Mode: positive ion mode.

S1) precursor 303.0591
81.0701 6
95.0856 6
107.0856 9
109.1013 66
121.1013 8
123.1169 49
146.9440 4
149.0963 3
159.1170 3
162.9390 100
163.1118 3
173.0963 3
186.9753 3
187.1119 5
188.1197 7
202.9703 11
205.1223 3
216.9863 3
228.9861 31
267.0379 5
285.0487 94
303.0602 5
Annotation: Ion C13H20BrO3+, likely [M+H]+ of C13H19BrO3; structure open. Retention time: 392 s.
Annotated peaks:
303.0602 C13H20BrO3+ (precursor)
285.0487 C13H18BrO2+ (loss of H2O)
267.0379 C13H16BrO+ (loss of 2 H2O)
228.9861 C9H10BrO2+ (loss of C4H10O)
202.9703 C7H8BrO2+
187.1119 C13H15O+
162.9390 C4H4BrO2+
123.1169 C9H15+
121.1013 C9H13+
109.1013 C8H13+
107.0856 C8H11+
95.0856 C7H11+
81.0701 C6H9+

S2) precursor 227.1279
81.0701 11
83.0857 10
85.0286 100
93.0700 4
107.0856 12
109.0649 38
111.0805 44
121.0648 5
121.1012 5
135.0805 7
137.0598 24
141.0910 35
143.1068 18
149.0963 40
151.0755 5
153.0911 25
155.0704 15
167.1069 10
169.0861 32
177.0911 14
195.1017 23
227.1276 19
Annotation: Composition C12H19O4+; not identified further. Retention time: 404 s.
Annotated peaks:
227.1276 C12H19O4+ (precursor)
195.1017 C11H15O3+ (loss of CH4O)
177.0911 C11H13O2+ (loss of CH6O2)
169.0861 C9H13O3+ (loss of C3H6O)
167.1069 C10H15O2+ (loss of C2H4O2)
155.0704 C8H11O3+ (loss of C4H8O)
153.0911 C9H13O2+ (loss of C3H6O2)
151.0755 C9H11O2+ (loss of C3H8O2)
149.0963 C10H13O+ (loss of C2H6O3)
143.1068 C8H15O2+ (loss of C4H4O2)
141.0910 C8H13O2+ (loss of C4H6O2)
137.0598 C8H9O2+ (loss of C4H10O2)
135.0805 C9H11O+ (loss of C3H8O3)
121.1012 C9H13+
121.0648 C8H9O+
111.0805 C7H11O+
109.0649 C7H9O+
107.0856 C8H11+
93.0700 C7H9+
85.0286 C4H5O2+
83.0857 C6H11+
81.0701 C6H9+

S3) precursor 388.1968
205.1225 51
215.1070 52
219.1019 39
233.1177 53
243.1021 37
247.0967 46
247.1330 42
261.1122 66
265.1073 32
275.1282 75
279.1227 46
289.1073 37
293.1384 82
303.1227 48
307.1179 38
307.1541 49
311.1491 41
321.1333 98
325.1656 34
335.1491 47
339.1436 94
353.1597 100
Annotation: Ion C18H30NO8+, likely [M+NH4]+ of C18H26O8; structure open. Retention time: 405 s.
Annotated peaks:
353.1597 C18H25O7+ (loss of H2O + NH3)
339.1436 C17H23O7+ (loss of CH7NO)
335.1491 C18H23O6+ (loss of 2 H2O + NH3)
325.1656 C17H25O6+ (loss of CH5NO2)
321.1333 C17H21O6+ (loss of CH9NO2)
311.1491 C16H23O6+ (loss of C2H7NO2)
307.1541 C17H23O5+ (loss of CH7NO3)
307.1179 C16H19O6+ (loss of C2H11NO2)
303.1227 C17H19O5+ (loss of CH11NO3)
293.1384 C16H21O5+ (loss of C2H9NO3)
289.1073 C16H17O5+ (loss of C2H13NO3)
279.1227 C15H19O5+
275.1282 C16H19O4+
261.1122 C15H17O4+
247.1330 C15H19O3+
243.1021 C15H15O3+
205.1225 C13H17O2+

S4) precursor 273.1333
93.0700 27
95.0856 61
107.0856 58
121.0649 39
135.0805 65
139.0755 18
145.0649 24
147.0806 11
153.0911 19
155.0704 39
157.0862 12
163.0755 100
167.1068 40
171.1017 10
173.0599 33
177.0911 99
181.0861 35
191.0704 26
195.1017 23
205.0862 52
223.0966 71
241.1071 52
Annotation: Ion C13H21O6+, likely [M+H]+ of C13H20O6; structure open. Retention time: 423 s.
Annotated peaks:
241.1071 C12H17O5+ (loss of CH4O)
223.0966 C12H15O4+ (loss of CH6O2)
205.0862 C12H13O3+ (loss of CH8O3)
195.1017 C11H15O3+ (loss of C2H6O3)
191.0704 C11H11O3+ (loss of C2H10O3)
181.0861 C10H13O3+ (loss of C3H8O3)
177.0911 C11H13O2+ (loss of C2H8O4)
173.0599 C11H9O2+
171.1017 C9H15O3+
167.1068 C10H15O2+
163.0755 C10H11O2+
157.0862 C8H13O3+
155.0704 C8H11O3+
153.0911 C9H13O2+
147.0806 C10H11O+
145.0649 C10H9O+
139.0755 C8H11O2+
135.0805 C9H11O+
121.0649 C8H9O+
107.0856 C8H11+
95.0856 C7H11+
93.0700 C7H9+

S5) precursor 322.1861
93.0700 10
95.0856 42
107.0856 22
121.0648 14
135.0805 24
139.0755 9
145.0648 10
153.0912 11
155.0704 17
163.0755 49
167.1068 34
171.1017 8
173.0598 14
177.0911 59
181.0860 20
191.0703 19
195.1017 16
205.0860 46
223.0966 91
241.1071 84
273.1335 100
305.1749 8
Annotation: Ion C14H28NO7+, likely [M+NH4]+ of C14H24O7; structure open. Retention time: 423 s.
Annotated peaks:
273.1335 C13H21O6+ (loss of CH7NO)
241.1071 C12H17O5+ (loss of C2H11NO2)
223.0966 C12H15O4+ (loss of C2H13NO3)
205.0860 C12H13O3+
195.1017 C11H15O3+
191.0703 C11H11O3+
177.0911 C11H13O2+
173.0598 C11H9O2+
171.1017 C9H15O3+
167.1068 C10H15O2+
163.0755 C10H11O2+
155.0704 C8H11O3+
153.0912 C9H13O2+
145.0648 C10H9O+
139.0755 C8H11O2+
135.0805 C9H11O+
121.0648 C8H9O+
107.0856 C8H11+
95.0856 C7H11+
93.0700 C7H9+

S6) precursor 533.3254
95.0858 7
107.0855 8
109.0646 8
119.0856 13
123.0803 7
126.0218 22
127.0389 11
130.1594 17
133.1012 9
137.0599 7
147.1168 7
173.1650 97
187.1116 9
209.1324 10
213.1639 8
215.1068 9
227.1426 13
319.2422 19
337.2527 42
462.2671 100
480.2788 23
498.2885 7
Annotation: [M+NH4]+ of C26H45NO7S: Taurocholic acid, CC(CCC(=O)NCCS(=O)(=O)O)C1CCC2C3C(O)CC4CC(O)CCC4(C)C3CC(O)C12C, or an isomer much like it. Class: Steroids and steroid derivatives. Retention time: 425 s.
Annotated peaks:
498.2885 C26H44NO6S+ (loss of H2O + NH3)
480.2788 C26H42NO5S+ (loss of 2 H2O + NH3)
462.2671 C26H40NO4S+ (loss of H9NO3)
227.1426 C16H19O+
215.1068 C14H15O2+
213.1639 C16H21+
187.1116 C13H15O+
173.1650 C9H21N2O+
147.1168 C11H15+
137.0599 C8H9O2+
133.1012 C10H13+
130.1594 C8H20N+
127.0389 C6H7O3+
126.0218 C2H8NO3S+
123.0803 C8H11O+
119.0856 C9H11+
109.0646 C7H9O+
107.0855 C8H11+
95.0858 C7H11+
Possible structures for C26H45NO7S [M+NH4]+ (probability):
Taurocholic acid, CC(CCC(=O)NCCS(=O)(=O)O)C1CCC2C3C(O)CC4CC(O)CCC4(C)C3CC(O)C12C: 0.15
CC(CCC(=O)NCCS(=O)(=O)O)C1CCC2C3(O)CCC4CC(O)CCC4(C)C3CC(O)C12C: 0.06
something else: 0.79

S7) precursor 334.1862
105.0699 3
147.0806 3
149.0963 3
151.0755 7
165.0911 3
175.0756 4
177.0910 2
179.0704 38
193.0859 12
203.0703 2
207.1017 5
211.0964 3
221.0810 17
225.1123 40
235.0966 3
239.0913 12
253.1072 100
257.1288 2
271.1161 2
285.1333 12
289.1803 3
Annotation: Ion C15H28NO7+, likely [M+NH4]+ of C15H24O7; structure open. Retention time: 430 s.
Annotated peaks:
285.1333 C14H21O6+ (loss of CH7NO)
253.1072 C13H17O5+ (loss of C2H11NO2)
239.0913 C12H15O5+ (loss of C3H13NO2)
225.1123 C12H17O4+
221.0810 C12H13O4+
207.1017 C12H15O3+
179.0704 C10H11O3+
151.0755 C9H11O2+

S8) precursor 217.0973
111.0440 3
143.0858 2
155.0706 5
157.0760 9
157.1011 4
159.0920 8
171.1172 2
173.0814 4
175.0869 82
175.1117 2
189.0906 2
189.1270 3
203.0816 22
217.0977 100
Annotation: Ion C12H13N2O2+, likely [M+H]+ of C12H12N2O2; structure open. Class: Diazanaphthalenes. Retention time: 445 s.
Annotated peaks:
217.0977 C12H13N2O2+ (precursor)
203.0816 C11H11N2O2+ (loss of CH2)
175.0869 C10H11N2O+ (loss of C2H2O)
159.0920 C10H11N2+ (loss of C2H2O2)
157.0760 C10H9N2+ (loss of C2H4O2)

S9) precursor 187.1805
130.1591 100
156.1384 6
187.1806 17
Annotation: Ion C10H23N2O+, likely [M+H]+ of C10H22N2O; structure open. Retention time: 475 s.
Annotated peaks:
187.1806 C10H23N2O+ (precursor)
156.1384 C9H18NO+ (loss of CH5N)
130.1591 C8H20N+ (loss of C2H3NO)
Possible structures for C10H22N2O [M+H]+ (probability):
1,1-dibutyl-3-methylurea, CCCCN(CCCC)C(=O)NC: 0.31
something else: 0.69

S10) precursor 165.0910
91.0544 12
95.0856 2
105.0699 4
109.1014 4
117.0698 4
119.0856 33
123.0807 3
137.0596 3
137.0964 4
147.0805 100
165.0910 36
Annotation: Composition C10H13O2+; not identified further. Retention time: 481 s.
Annotated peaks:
165.0910 C10H13O2+ (precursor)
147.0805 C10H11O+ (loss of H2O)
137.0964 C9H13O+ (loss of CO)
119.0856 C9H11+ (loss of CH2O2)
117.0698 C9H9+ (loss of CH4O2)
105.0699 C8H9+ (loss of C2H4O2)
91.0544 C7H7+ (loss of C3H6O2)

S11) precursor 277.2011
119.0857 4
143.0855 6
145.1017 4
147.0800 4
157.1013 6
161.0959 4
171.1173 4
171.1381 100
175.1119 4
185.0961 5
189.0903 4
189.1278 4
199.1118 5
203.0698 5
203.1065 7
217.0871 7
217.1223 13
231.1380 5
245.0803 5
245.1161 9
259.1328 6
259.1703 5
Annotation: Ion C14H29O5+, likely [M+H]+ of C14H28O5; structure open. Retention time: 513 s.
Annotated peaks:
175.1119 C12H15O+
171.1381 C10H19O2+
143.0855 C11H11+
119.0857 C9H11+
Possible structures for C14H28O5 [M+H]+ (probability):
2-[2-(2-hydroxyethoxy)ethoxy]ethyl octanoate, CCCCCCCC(=O)OCCOCCOCCO: 0.18
something else: 0.82

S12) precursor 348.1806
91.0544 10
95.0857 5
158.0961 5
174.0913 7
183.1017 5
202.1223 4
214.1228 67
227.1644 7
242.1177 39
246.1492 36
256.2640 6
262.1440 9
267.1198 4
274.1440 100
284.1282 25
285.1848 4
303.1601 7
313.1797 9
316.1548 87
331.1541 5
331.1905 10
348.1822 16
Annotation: Ion C19H26NO5+, likely [M+H]+ of C19H25NO5; structure open. Retention time: 519 s.
Annotated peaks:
348.1822 C19H26NO5+ (precursor)
331.1541 C19H23O5+ (loss of NH3)
316.1548 C18H22NO4+ (loss of CH4O)
303.1601 C18H23O4+ (loss of CH3NO)
284.1282 C17H18NO3+ (loss of C2H8O2)
274.1440 C16H20NO3+ (loss of C3H6O2)
262.1440 C15H20NO3+ (loss of C4H6O2)
246.1492 C15H20NO2+
242.1177 C15H16NO2+
227.1644 C13H23O3+
214.1228 C14H16NO+
183.1017 C10H15O3+
174.0913 C11H12NO+
158.0961 C11H12N+
95.0857 C7H11+
91.0544 C7H7+

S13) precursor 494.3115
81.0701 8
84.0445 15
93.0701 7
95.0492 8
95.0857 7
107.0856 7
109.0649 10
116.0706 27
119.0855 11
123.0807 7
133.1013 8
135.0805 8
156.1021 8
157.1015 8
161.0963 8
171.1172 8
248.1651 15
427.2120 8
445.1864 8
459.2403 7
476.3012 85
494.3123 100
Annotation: Composition C27H44NO7+; not identified further. Retention time: 524 s.
Annotated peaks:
494.3123 C27H44NO7+ (precursor)
476.3012 C27H42NO6+ (loss of H2O)
248.1651 C15H22NO2+
171.1172 C13H15+
161.0963 C11H13O+
157.1015 C12H13+
156.1021 C8H14NO2+
135.0805 C9H11O+
133.1013 C10H13+
123.0807 C8H11O+
119.0855 C9H11+
116.0706 C5H10NO2+
109.0649 C7H9O+
107.0856 C8H11+
95.0857 C7H11+
95.0492 C6H7O+
93.0701 C7H9+
84.0445 C4H6NO+
81.0701 C6H9+

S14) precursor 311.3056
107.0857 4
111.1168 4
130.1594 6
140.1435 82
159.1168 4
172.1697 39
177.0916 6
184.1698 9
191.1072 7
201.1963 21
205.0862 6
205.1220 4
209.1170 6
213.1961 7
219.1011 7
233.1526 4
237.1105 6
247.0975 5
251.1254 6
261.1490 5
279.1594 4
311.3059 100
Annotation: Ion C19H39N2O+, likely [M+H]+ of C19H38N2O; structure open. Retention time: 538 s.
Annotated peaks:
311.3059 C19H39N2O+ (precursor)
213.1961 C12H25N2O+ (loss of C7H14)
201.1963 C11H25N2O+
184.1698 C11H22NO+
172.1697 C10H22NO+
159.1168 C12H15+
140.1435 C9H18N+
130.1594 C8H20N+
111.1168 C8H15+
107.0857 C8H11+

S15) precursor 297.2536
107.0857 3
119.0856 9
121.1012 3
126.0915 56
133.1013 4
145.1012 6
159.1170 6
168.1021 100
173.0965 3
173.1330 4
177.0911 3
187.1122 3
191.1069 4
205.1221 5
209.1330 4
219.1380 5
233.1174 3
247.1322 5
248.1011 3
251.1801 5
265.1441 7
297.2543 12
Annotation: Ion C17H33N2O2+, likely [M+H]+ of C17H32N2O2; structure open. Retention time: 542 s.
Annotated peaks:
297.2543 C17H33N2O2+ (precursor)
168.1021 C9H14NO2+
159.1170 C12H15+
145.1012 C11H13+
133.1013 C10H13+
126.0915 C7H12NO+
119.0856 C9H11+

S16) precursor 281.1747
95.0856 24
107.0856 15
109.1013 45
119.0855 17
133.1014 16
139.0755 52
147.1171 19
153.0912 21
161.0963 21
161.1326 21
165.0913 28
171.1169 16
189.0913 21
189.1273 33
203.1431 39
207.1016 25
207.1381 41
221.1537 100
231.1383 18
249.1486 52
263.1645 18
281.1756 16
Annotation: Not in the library, but it fragments like Methyl jasmonate (CCC=CCC1C(=O)CCC1CC(=O)OC) offset by +56.0262 = +C3H4O. Ion C16H25O4+, neutral C16H24O4. The formula is firmer than the structure. Retention time: 542 s.
Annotated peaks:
281.1756 C16H25O4+ (precursor)
263.1645 C16H23O3+ (loss of H2O)
249.1486 C15H21O3+ (loss of CH4O)
231.1383 C15H19O2+ (loss of CH6O2)
221.1537 C14H21O2+ (loss of C2H4O2)
207.1381 C13H19O2+ (loss of C3H6O2)
207.1016 C12H15O3+ (loss of C4H10O)
203.1431 C14H19O+ (loss of C2H6O3)
189.1273 C13H17O+ (loss of C3H8O3)
165.0913 C10H13O2+
161.1326 C12H17+
161.0963 C11H13O+
153.0912 C9H13O2+
147.1171 C11H15+
139.0755 C8H11O2+
133.1014 C10H13+
119.0855 C9H11+
109.1013 C8H13+
107.0856 C8H11+
95.0856 C7H11+

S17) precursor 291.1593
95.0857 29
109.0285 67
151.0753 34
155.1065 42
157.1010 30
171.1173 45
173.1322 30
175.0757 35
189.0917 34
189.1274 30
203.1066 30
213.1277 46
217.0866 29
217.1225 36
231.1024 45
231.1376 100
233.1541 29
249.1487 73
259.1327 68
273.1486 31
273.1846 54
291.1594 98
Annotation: Composition C17H23O4+; not identified further. Retention time: 554 s.
Annotated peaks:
291.1594 C17H23O4+ (precursor)
273.1486 C17H21O3+ (loss of H2O)
259.1327 C16H19O3+ (loss of CH4O)
249.1487 C15H21O3+ (loss of C2H2O)
233.1541 C15H21O2+ (loss of C2H2O2)
231.1376 C15H19O2+ (loss of C2H4O2)
231.1024 C14H15O3+ (loss of C3H8O)
217.1225 C14H17O2+ (loss of C3H6O2)
217.0866 C13H13O3+ (loss of C4H10O)
213.1277 C15H17O+ (loss of C2H6O3)
203.1066 C13H15O2+ (loss of C4H8O2)
189.1274 C13H17O+
189.0917 C12H13O2+
175.0757 C11H11O2+
173.1322 C13H17+
171.1173 C13H15+
157.1010 C12H13+
155.1065 C9H15O2+
151.0753 C9H11O2+
109.0285 C6H5O2+
95.0857 C7H11+

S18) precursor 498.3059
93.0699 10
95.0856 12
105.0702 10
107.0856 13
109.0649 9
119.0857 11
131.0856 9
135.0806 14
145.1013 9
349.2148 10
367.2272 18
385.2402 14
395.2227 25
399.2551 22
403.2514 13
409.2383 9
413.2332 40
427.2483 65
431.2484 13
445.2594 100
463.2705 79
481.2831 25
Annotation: Ion C26H44NO8+, likely [M+NH4]+ of C26H40O8; structure open. Retention time: 573 s.
Annotated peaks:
463.2705 C26H39O7+ (loss of H2O + NH3)
445.2594 C26H37O6+ (loss of 2 H2O + NH3)
427.2483 C26H35O5+ (loss of H9NO3)
413.2332 C25H33O5+ (loss of CH11NO3)
409.2383 C26H33O4+ (loss of H11NO4)
395.2227 C25H31O4+
367.2272 C24H31O3+
145.1013 C11H13+
135.0806 C9H11O+
131.0856 C10H11+
119.0857 C9H11+
109.0649 C7H9O+
107.0856 C8H11+
105.0702 C8H9+
95.0856 C7H11+
93.0699 C7H9+

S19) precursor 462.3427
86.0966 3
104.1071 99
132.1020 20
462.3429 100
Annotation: Composition C24H48NO7+; not identified further. Retention time: 573 s.
Annotated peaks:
462.3429 C24H48NO7+ (precursor)
132.1020 C6H14NO2+
104.1071 C5H14NO+

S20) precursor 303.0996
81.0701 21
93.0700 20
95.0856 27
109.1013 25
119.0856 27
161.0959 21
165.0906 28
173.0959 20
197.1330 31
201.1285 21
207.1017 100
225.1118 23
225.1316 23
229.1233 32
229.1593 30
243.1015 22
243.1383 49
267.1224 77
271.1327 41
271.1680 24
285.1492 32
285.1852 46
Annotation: Ion C15H20KO4+, likely [M+K]+ of C15H20O4; structure open. Retention time: 585 s.
Annotated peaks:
229.1233 C15H17O2+ (loss of H3KO2)
225.1118 C12H17O4+ (loss of C3H3K)
207.1017 C12H15O3+ (loss of C3H5KO)
201.1285 C14H17O+
173.0959 C12H13O+
165.0906 C10H13O2+
161.0959 C11H13O+
119.0856 C9H11+
109.1013 C8H13+
95.0856 C7H11+
93.0700 C7H9+
81.0701 C6H9+

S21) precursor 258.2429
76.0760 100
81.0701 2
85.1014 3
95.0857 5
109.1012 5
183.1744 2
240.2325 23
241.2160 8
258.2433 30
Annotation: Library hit: Lauric isopropanolamide; C15H31NO2; [M+H]+; CCCCCCCCCCCC(=O)NCC(C)O. Chain, branch and double-bond positions are not determined. Belongs to Lipids and lipid-like molecules / Fatty Acyls. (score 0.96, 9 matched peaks). Retention time: 592 s.
Annotated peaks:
258.2433 C15H32NO2+ (precursor)
241.2160 C15H29O2+ (loss of NH3)
240.2325 C15H30NO+ (loss of H2O)
183.1744 C12H23O+ (loss of C3H9NO)
109.1012 C8H13+
95.0857 C7H11+
85.1014 C6H13+
81.0701 C6H9+
76.0760 C3H10NO+

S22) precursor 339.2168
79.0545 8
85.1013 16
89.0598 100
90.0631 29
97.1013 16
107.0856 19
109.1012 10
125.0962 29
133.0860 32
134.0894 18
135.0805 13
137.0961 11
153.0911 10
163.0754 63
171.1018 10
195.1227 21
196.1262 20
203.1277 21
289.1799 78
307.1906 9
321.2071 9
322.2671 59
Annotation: Composition C19H31O5+; not identified further. Retention time: 593 s.
Annotated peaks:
321.2071 C19H29O4+ (loss of H2O)
307.1906 C18H27O4+ (loss of CH4O)
289.1799 C18H25O3+ (loss of CH6O2)
203.1277 C10H19O4+
195.1227 C8H19O5+
171.1018 C9H15O3+
163.0754 C10H11O2+
153.0911 C9H13O2+
137.0961 C9H13O+
135.0805 C9H11O+
125.0962 C8H13O+
109.1012 C8H13+
107.0856 C8H11+
97.1013 C7H13+
85.1013 C6H13+
79.0545 C6H7+

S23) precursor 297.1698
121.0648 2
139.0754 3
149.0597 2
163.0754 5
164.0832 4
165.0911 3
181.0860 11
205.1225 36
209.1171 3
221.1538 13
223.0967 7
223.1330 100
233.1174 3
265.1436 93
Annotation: Composition C16H25O5+; not identified further. Retention time: 596 s.
Annotated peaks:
265.1436 C15H21O4+ (loss of CH4O)
223.1330 C13H19O3+ (loss of C3H6O2)
223.0967 C12H15O4+ (loss of C4H10O)
221.1538 C14H21O2+ (loss of C2H4O3)
205.1225 C13H17O2+ (loss of C3H8O3)
181.0860 C10H13O3+
163.0754 C10H11O2+

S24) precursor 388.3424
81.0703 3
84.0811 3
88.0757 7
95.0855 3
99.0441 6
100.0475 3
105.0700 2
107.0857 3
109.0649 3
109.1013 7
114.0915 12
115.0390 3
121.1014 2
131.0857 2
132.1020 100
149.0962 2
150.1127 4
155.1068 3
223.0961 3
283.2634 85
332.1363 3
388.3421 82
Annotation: Ion C22H46NO4+, likely [M+H]+ of C22H45NO4; structure open. Class: Fatty Acyls. Retention time: 597 s.
Annotated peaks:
388.3421 C22H46NO4+ (precursor)
283.2634 C18H35O2+
132.1020 C6H14NO2+
114.0915 C6H12NO+
109.1013 C8H13+
99.0441 C5H7O2+
88.0757 C4H10NO+
Possible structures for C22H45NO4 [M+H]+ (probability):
2-[bis(2-hydroxyethyl)amino]ethyl hexadecanoate, CCCCCCCCCCCCCCCC(=O)OCCN(CCO)CCO: 0.43
something else: 0.57

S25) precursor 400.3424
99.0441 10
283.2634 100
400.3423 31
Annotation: Ion formula probably C23H46NO4+. Retention time: 605 s.
Annotated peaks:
400.3423 C23H46NO4+ (precursor)
283.2634 C18H35O2+
99.0441 C5H7O2+

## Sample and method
Source given for the study: Ocean Environmental Samples
MS platform: Q Exactive
Study design: Environmental ocean samples from a plumes and blooms study were profiled by untargeted LC-MS on a Q Exactive. Domoic acid and related standards are included as reference compounds.
Method: Q Exactive LC-MS
Project: 220420 PlumesBlooms EnvMetabOrbi
Repository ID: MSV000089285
